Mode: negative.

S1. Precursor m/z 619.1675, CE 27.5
59.014 : 93 C2H3O2-
71.014 : 42 C3H3O2-
96.960 : 70
268.038 : 210 C15H8O5-•
269.046 : 999 C15H9O5-
270.049 : 51
619.166 : 493 C29H31O15- precursor
Call: C29H31O15-; most likely C29H32O15 as [M-H]-. No structure assigned. (p = 0.99).
Chance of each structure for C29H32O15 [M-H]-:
  Camellianin A, CC(=O)OCC1OC(Oc2cc(O)cc3oc(-c4ccc(O)cc4)cc(=O)c23)C(O)C(O)C1OC1OC(C)C(O)C(O)C1O 0.07
  CC(=O)OCC1OC(Oc2cc(O)c3c(=O)cc(-c4ccc(O)cc4)oc3c2)C(OC2OC(C)C(O)C(O)C2O)C(O)C1O (in silico) 0.03
  none of these 0.90

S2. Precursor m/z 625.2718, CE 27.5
59.014 : 349 C2H3O2-
71.014 : 198 C3H3O2-
83.050 : 64 C5H7O-
85.030 : 57 C4H5O2-
89.024 : 145 C3H5O3-
101.025 : 150 C4H5O3-
113.025 : 75 C5H5O3-
119.035 : 47 C4H7O4-
125.025 : 57 C6H5O3-
163.113 : 45 C11H15O-
179.035 : 44 C9H7O4-
209.118 : 999 C12H17O3-
210.121 : 54
227.129 : 189 C12H19O4-
235.082 : 43 C9H15O7-
397.135 : 312 C15H25O12-
415.146 : 203 C15H27O13-
521.333 : 152
Call: Composition C27H45O16-; not identified further. (p = 0.98).

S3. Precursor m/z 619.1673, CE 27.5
59.014 : 249 C2H3O2-
71.014 : 203 C3H3O2-
75.009 : 126 C2H3O3-
85.030 : 172 C4H5O2-
89.025 : 82 C3H5O3-
96.960 : 172
99.009 : 100 C4H3O3-
113.025 : 256 C5H5O3-
134.038 : 599 C8H6O2-•
160.017 : 164
175.040 : 172 C10H7O3-
193.051 : 388 C10H9O4-
249.062 : 110 C9H13O8-
267.072 : 407 C9H15O9-
425.108 : 71
443.120 : 999 C19H23O12-
444.123 : 82
619.166 : 366 C29H31O15- precursor
Call: C29H31O15-; most likely C29H32O15 as [M-H]-. No structure assigned. (p = 1.00).

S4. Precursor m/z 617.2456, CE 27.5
59.014 : 999 C2H3O2-
71.014 : 407 C3H3O2-
73.030 : 550 C3H5O2-
83.014 : 155 C4H3O2-
89.025 : 118 C3H5O3-
96.960 : 86
101.025 : 576 C4H5O3-
113.025 : 219 C5H5O3-
119.035 : 90 C4H7O4-
143.035 : 68 C6H7O4-
149.046 : 129 C5H9O5-
161.046 : 261 C6H9O5-
221.066 : 116 C8H13O7-
233.155 : 114 C15H21O2-
255.139 : 185 C17H19O2-
351.181 : 74
555.247 : 73 C27H39O12- (loss of CH2O3)
573.256 : 89 C27H41O13- (loss of CO2)
Call: Composition C28H41O15-; not identified further. (p = 0.99).

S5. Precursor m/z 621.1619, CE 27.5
59.014 : 71 C2H3O2-
160.017 : 130
175.040 : 103 C10H7O3-
211.040 : 62 C13H7O3-
239.035 : 41
240.043 : 44
268.038 : 758 C15H8O5-•
269.041 : 46
283.061 : 999 C16H11O5-
284.065 : 62
337.093 : 96 C16H17O8-
577.323 : 136
621.163 : 42 C32H29O13- precursor
Call: C32H29O13-; most likely C32H30O13 as [M-H]-. No structure assigned. (p = 0.99).

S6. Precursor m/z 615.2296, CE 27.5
59.014 : 237 C2H3O2-
71.014 : 98 C3H3O2-
73.030 : 145 C3H5O2-
83.014 : 89 C4H3O2-
96.960 : 62
101.024 : 122 C4H5O3-
111.009 : 105 C5H3O3-
113.025 : 51 C5H5O3-
113.996 : 430 C4H2O4-•
115.004 : 160 C4H3O4-
156.007 : 500 C6H4O5-•
157.014 : 41 C6H5O5-
174.017 : 999 C6H6O6-•
175.024 : 62 C6H7O6-
287.166 : 43 C18H23O3-
511.218 : 110 C25H35O11-
Call: Tentative composition C28H39O15-. (p = 0.77).

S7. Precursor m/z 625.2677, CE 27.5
213.104 : 72 C13H13N2O-
241.123 : 52 C14H15N3O-•
355.156 : 54
433.129 : 49 C25H21O7-
447.146 : 60
448.154 : 94
449.161 : 67
463.178 : 200
464.181 : 39
479.210 : 170 C29H27N4O3-
491.173 : 308 C29H23N4O4-
505.187 : 59 C27H27N3O7-•
506.196 : 86 C30H26N4O4-•
507.202 : 51 C27H29N3O7-•
538.223 : 340 C31H30N4O5-•
539.230 : 101 C31H31N4O5- (loss of C4H6O2)
593.243 : 96 C34H33N4O6- (loss of CH4O)
625.266 : 999 C35H37N4O7- precursor
Call: C35H37N4O7-; most likely C35H38N4O7 as [M-H]-. No structure assigned. (p = 0.93).

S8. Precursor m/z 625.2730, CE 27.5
59.014 : 339 C2H3O2-
71.014 : 189 C3H3O2-
75.009 : 74 C2H3O3-
85.030 : 75 C4H5O2-
87.009 : 65 C3H3O3-
89.025 : 167 C3H5O3-
101.024 : 156 C4H5O3-
108.022 : 114 C6H4O2-•
113.025 : 98 C5H5O3-
121.030 : 60 C7H5O2-
152.012 : 169 C7H4O4-•
153.015 : 67
209.118 : 999 C12H17O3-
227.129 : 187 C12H19O4-
397.135 : 291 C15H25O12-
415.145 : 174 C15H27O13-
449.120 : 67
521.332 : 211
Call: C27H45O16-; most likely C27H46O16 as [M-H]-. No structure assigned. (p = 0.94).

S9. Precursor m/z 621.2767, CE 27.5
59.014 : 999 C2H3O2-
71.014 : 471 C3H3O2-
73.030 : 198 C3H5O2-
83.014 : 56 C4H3O2-
85.030 : 91 C4H5O2-
89.025 : 368 C3H5O3-
95.014 : 48 C5H3O2-
101.025 : 276 C4H5O3-
113.025 : 251 C5H5O3-
119.035 : 139 C4H7O4-
143.035 : 58 C6H7O4-
161.046 : 77 C6H9O5-
179.056 : 88 C6H11O6-
441.212 : 54
517.266 : 302 C25H41O11-
535.276 : 214 C25H43O12- (loss of C3H2O3)
577.288 : 51 C27H45O13- (loss of CO2)
Call: C28H45O15-; most likely C28H46O15 as [M-H]-. No structure assigned. (p = 0.75).

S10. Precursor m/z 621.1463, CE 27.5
59.014 : 106 C2H3O2-
71.014 : 185 C3H3O2-
96.960 : 52
115.004 : 88 C4H3O4-
121.030 : 999 C7H5O2-
165.041 : 75 C5H9O6-
166.027 : 54
181.051 : 86 C9H9O4-
237.040 : 118 C11H9O6-
417.156 : 98 C22H25O8-
Call: Tentative composition C28H29O16-. (p = 0.57).

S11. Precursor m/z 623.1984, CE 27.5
59.014 : 164 C2H3O2-
71.014 : 97 C3H3O2-
75.009 : 48 C2H3O3-
85.030 : 69 C4H5O2-
101.024 : 41 C4H5O3-
113.024 : 66 C5H5O3-
122.038 : 83
171.082 : 50 C12H11O-
213.092 : 999 C14H13O2-
214.096 : 59
357.135 : 80 C20H21O6-
373.261 : 115
417.154 : 45
519.318 : 129
Call: C29H35O15-; most likely C29H36O15 as [M-H]-. No structure assigned. (p = 0.97).

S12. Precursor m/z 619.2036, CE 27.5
59.014 : 276 C2H3O2-
71.014 : 140 C3H3O2-
85.029 : 73 C4H5O2-
89.025 : 54 C3H5O3-
96.960 : 97
101.024 : 61 C4H5O3-
107.050 : 143 C7H7O-
113.025 : 78 C5H5O3-
134.038 : 802 C8H6O2-•
149.061 : 60 C9H9O2-
160.017 : 91
175.040 : 119 C10H7O3-
193.051 : 999 C10H9O4-
194.054 : 46
325.145 : 87 C20H21O4-
353.139 : 326 C21H21O5-
Call: C30H35O14-; most likely C30H36O14 as [M-H]-. No structure assigned. (p = 0.83).

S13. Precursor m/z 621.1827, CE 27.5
59.014 : 581 C2H3O2-
71.014 : 364 C3H3O2-
75.009 : 207 C2H3O3-
85.030 : 338 C4H5O2-
87.009 : 135 C3H3O3-
89.025 : 166 C3H5O3-
96.960 : 539
113.025 : 469 C5H5O3-
151.004 : 175
166.027 : 629 C8H6O4-•
181.051 : 753 C9H9O4-
249.062 : 290 C9H13O8-
267.072 : 676 C9H15O9-
353.103 : 323 C20H17O6-
417.156 : 999 C22H25O8-
591.172 : 301 C28H31O14- (loss of CH2O)
603.172 : 469 C29H31O14- (loss of H2O)
621.180 : 546 C29H33O15- precursor
Call: C29H33O15-; most likely C29H34O15 as [M-H]-. No structure assigned. (p = 0.94).
Chance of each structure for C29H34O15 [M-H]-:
  COc1cc(C2Oc3c(OC)cc(C=CC(=O)OCC(O)COC4OC(C(=O)O)C(O)C(O)C4O)cc3C2CO)ccc1O (in silico) 0.13
  none of these 0.87

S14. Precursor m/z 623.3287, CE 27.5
59.014 : 683 C2H3O2-
71.014 : 260 C3H3O2-
73.030 : 54 C3H5O2-
85.030 : 162 C4H5O2-
89.025 : 70 C3H5O3-
101.024 : 152 C4H5O3-
108.022 : 103 C6H4O2-•
113.025 : 149 C5H5O3-
152.012 : 212 C7H4O4-•
215.166 : 103 C12H23O3-
245.176 : 110 C13H25O4-
375.274 : 48
389.161 : 69
447.115 : 57
519.318 : 999 C26H47O10-
520.321 : 150
537.329 : 278 C26H49O11- (loss of C3H2O3)
579.337 : 72
Call: C29H51O14-; most likely C29H52O14 as [M-H]-. No structure assigned. (p = 0.92).

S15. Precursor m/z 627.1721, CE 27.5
59.014 : 469 C2H3O2-
61.988 : 183
71.014 : 175 C3H3O2-
73.030 : 128 C3H5O2-
96.960 : 246
107.051 : 127 C7H7O-
113.025 : 130 C5H5O3-
148.017 : 358
152.996 : 169
161.024 : 156 C9H5O3-
162.032 : 373 C9H6O3-•
163.040 : 504 C9H7O3-
175.077 : 775 C11H11O2-
215.071 : 338 C13H11O3-
268.038 : 147 C15H8O5-•
329.068 : 213 C17H13O7-
379.119 : 999 C22H19O6-
583.184 : 159 C30H31O12- (loss of CO2)
Call: Tentative composition C31H31O14-. (p = 0.57).

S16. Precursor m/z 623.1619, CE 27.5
199.040 : 42 C12H7O3-
227.035 : 42 C13H7O4-
243.030 : 188 C13H7O5-
255.030 : 127
271.025 : 397
272.031 : 43
285.041 : 55 C15H9O6-
299.020 : 384
300.027 : 363 C15H8O7-•
314.043 : 328 C16H10O7-•
315.051 : 999 C16H11O7-
316.056 : 58
519.316 : 44
623.162 : 852 C28H31O16- precursor
Call: C28H32O16, seen as [M-H]-. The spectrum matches isorhamnetin-3-O-rutinoside, COc1cc(-c2oc3cc(O)cc(O)c3c(=O)c2OC2OC(COC3OC(C)C(O)C(O)C3O)C(O)C(O)C2O)ccc1O (MSI level 2). Could also be COc1cc(-c2oc3cc(O)cc(O)c3c(=O)c2OCC2OC(OC3OC(C)C(O)C(O)C3O)C(O)C(O)C2O)ccc1O.

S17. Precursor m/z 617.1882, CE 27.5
59.014 : 361 C2H3O2-
71.014 : 178 C3H3O2-
73.030 : 183 C3H5O2-
96.960 : 89
101.024 : 140 C4H5O3-
107.050 : 87 C7H7O-
147.082 : 93 C10H11O-
151.040 : 113 C8H7O3-
191.071 : 506 C11H11O3-
209.082 : 196 C11H13O4-
217.051 : 144 C12H9O4-
231.067 : 117 C13H11O4-
353.126 : 134
371.135 : 223 C17H23O9-
380.090 : 103 C21H16O7-•
395.113 : 348 C22H19O7-
413.146 : 999 C19H25O10-
617.187 : 995 C30H33O14- precursor
Call: Tentative composition C30H33O14-. (p = 0.61).

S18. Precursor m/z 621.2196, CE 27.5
59.014 : 105 C2H3O2-
71.014 : 62 C3H3O2-
85.030 : 49 C4H5O2-
96.960 : 222
113.024 : 50 C5H5O3-
137.024 : 87 C7H5O3-
151.004 : 193
166.027 : 596 C8H6O4-•
181.051 : 696 C9H9O4-
267.072 : 68 C9H15O9-
353.104 : 40 C20H17O6-
387.109 : 159 C20H19O8-
402.131 : 65
417.156 : 999 C22H25O8-
418.160 : 83
603.174 : 47
Call: C30H37O14-; most likely C30H38O14 as [M-H]-. No structure assigned. Class: Lignan glycosides. (p = 0.98).
Chance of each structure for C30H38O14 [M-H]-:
  COc1cc(C2OCC3C(c4cc(OC)c(OC5OC(COC(C)=O)C(O)C(O)C5O)c(OC)c4)OCC23)cc(OC)c1O 0.26
  none of these 0.74

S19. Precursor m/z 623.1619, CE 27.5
59.014 : 45 C2H3O2-
71.014 : 50 C3H3O2-
108.022 : 519 C6H4O2-•
109.030 : 110 C6H5O2-
134.038 : 243 C8H6O2-•
135.046 : 59 C8H7O2-
152.012 : 999 C7H4O4-•
153.017 : 40
161.025 : 44 C9H5O3-
163.040 : 50 C9H7O3-
179.035 : 63 C9H7O4-
193.050 : 78 C10H9O4-
429.104 : 112 C18H21O12-
447.114 : 316 C18H23O13-
623.162 : 779 C28H31O16- precursor
Call: C28H31O16-; most likely C28H32O16 as [M-H]-. No structure assigned. (p = 0.99).

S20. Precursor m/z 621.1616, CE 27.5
59.014 : 68 C2H3O2-
160.017 : 93
175.040 : 82 C10H7O3-
211.040 : 54 C13H7O3-
268.038 : 532 C15H8O5-•
283.061 : 999 C16H11O5-
284.065 : 62
337.093 : 61 C16H17O8-
577.324 : 40
Call: C32H29O13-; most likely C32H30O13 as [M-H]-. No structure assigned. (p = 0.99).

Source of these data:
Study organism: Amorpha fruticosa
Instrument: Q Exactive
Dataset: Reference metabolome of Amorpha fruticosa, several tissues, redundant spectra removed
